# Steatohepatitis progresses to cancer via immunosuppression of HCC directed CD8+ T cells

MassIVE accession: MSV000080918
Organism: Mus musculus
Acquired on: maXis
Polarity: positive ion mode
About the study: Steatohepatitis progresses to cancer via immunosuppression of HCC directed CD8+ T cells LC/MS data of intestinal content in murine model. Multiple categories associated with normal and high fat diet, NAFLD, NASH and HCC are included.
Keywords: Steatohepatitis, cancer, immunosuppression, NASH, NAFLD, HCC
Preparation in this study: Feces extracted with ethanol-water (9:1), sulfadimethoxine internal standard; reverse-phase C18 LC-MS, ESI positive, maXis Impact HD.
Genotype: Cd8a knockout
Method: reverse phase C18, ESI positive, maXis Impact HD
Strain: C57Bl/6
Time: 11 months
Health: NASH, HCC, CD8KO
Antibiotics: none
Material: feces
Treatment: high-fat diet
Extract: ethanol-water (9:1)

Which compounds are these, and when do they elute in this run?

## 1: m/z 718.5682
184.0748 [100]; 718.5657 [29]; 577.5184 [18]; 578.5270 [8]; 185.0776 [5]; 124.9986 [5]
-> Fragments: 578.5270 C33H73NO4P+, 577.5184 C37H69O4+, 124.9986 C2H6O4P+. Ion C40H81NO7P+, likely [M+H]+ of C40H80NO7P; structure open. Likely class: Glycerophospholipids. tR 734 s.

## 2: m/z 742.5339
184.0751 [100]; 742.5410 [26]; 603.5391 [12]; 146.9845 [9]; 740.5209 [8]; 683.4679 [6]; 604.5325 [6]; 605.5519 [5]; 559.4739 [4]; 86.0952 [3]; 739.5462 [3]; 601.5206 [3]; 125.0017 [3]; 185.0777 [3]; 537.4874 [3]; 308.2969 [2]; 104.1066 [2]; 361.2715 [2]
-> Ion formula C39H78NNaO8P+; adduct and structure open. Likely class: Glycerophospholipids. Another ion of the same compound would help confirm this. tR 705 s.

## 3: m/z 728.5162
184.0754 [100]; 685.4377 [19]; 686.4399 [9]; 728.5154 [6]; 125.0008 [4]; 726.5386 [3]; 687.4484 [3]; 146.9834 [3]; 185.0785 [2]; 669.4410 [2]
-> Fragments: 184.0754 C12H10NO+, 125.0008 C2H6O4P+. Ion C40H75NO8P+, likely [M+H]+ of C40H74NO8P; structure open. Likely class: Glycerophospholipids. tR 648 s.

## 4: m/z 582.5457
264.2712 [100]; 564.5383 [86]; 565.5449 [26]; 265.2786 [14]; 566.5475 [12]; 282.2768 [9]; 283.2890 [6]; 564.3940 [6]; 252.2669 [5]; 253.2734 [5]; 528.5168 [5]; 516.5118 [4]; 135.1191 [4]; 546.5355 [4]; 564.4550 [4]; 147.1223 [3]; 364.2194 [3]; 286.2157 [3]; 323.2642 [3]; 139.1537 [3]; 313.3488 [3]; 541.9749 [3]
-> Ion C36H72NO4+, likely [M+H]+ of C36H71NO4; structure open. Likely class: Sphingolipids. tR 740 s.

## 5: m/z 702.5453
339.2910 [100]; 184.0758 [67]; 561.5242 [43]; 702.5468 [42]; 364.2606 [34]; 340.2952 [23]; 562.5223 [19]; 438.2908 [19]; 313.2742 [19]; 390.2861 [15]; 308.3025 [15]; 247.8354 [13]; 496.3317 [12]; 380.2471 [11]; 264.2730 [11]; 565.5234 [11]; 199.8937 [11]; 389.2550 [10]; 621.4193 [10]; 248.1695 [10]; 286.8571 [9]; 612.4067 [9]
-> Fragments: 562.5223 C36H68NO3+, 561.5242 C37H69O3+, 339.2910 C21H39O3+, 184.0758 C12H10NO+. Ion formula C39H77NO7P+; adduct and structure open. Likely class: Glycerophospholipids. tR 751 s.

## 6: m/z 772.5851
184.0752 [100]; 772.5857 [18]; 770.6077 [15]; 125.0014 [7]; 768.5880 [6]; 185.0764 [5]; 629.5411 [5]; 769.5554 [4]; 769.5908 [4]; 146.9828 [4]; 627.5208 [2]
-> Ion C43H83NO8P+, likely [M+H]+ of C43H82NO8P; structure open. Likely class: Glycerophospholipids. tR 778 s.

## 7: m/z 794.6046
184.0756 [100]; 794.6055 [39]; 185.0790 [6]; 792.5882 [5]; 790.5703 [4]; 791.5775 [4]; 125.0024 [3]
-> [M+H]+ of PC O-38:5, C46H84NO7P (rule-based lipid annotation). tR 730 s.

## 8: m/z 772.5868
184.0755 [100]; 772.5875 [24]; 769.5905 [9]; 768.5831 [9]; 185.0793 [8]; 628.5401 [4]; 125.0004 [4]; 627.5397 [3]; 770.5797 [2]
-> Fragment formulas: 628.5401 C37H75NO4P+, 184.0755 C12H10NO+. Ion formula C43H83NO8P+; adduct and structure open. Likely class: Glycerophospholipids. tR 742 s.

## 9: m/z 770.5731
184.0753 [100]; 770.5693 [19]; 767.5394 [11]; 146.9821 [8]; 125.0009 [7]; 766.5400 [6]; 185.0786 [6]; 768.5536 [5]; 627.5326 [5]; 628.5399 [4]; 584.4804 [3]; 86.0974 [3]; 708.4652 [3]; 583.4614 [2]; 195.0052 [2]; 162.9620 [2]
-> Peaks explained: 628.5399 C37H75NO4P+, 184.0753 C12H10NO+, 125.0009 C2H6O4P+. Ion formula C43H81NO8P+; adduct and structure open. Likely class: Glycerophospholipids. tR 631 s.

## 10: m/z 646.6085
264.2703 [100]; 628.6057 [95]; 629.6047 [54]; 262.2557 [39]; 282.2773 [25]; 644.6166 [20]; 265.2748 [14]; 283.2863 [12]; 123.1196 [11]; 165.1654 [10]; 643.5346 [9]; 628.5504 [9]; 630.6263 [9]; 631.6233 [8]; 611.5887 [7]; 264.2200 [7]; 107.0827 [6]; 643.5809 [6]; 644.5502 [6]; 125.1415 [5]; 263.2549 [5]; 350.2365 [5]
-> Fragment formulas: 628.6057 C42H78NO2+, 282.2773 C18H36NO+, 264.2703 C18H34N+. Ion C42H80NO3+, likely [M+H]+ of C42H79NO3; structure open. Likely class: Sphingolipids. tR 858 s.

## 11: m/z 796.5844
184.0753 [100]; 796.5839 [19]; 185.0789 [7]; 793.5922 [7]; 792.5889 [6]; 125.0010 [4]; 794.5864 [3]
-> Fragment formulas: 184.0753 C12H10NO+, 125.0010 C2H6O4P+. Ion formula C45H83NO8P+; adduct and structure open. Likely class: Glycerophospholipids. tR 706 s.

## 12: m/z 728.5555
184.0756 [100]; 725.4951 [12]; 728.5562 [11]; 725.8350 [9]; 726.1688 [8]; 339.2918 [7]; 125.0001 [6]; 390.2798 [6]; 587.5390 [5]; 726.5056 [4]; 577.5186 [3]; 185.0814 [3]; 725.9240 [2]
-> Peaks explained: 587.5390 C39H71O3+, 184.0756 C12H10NO+, 125.0001 C2H6O4P+. Ion formula C41H79NO7P+; adduct and structure open. Likely class: Glycerophospholipids. tR 777 s.
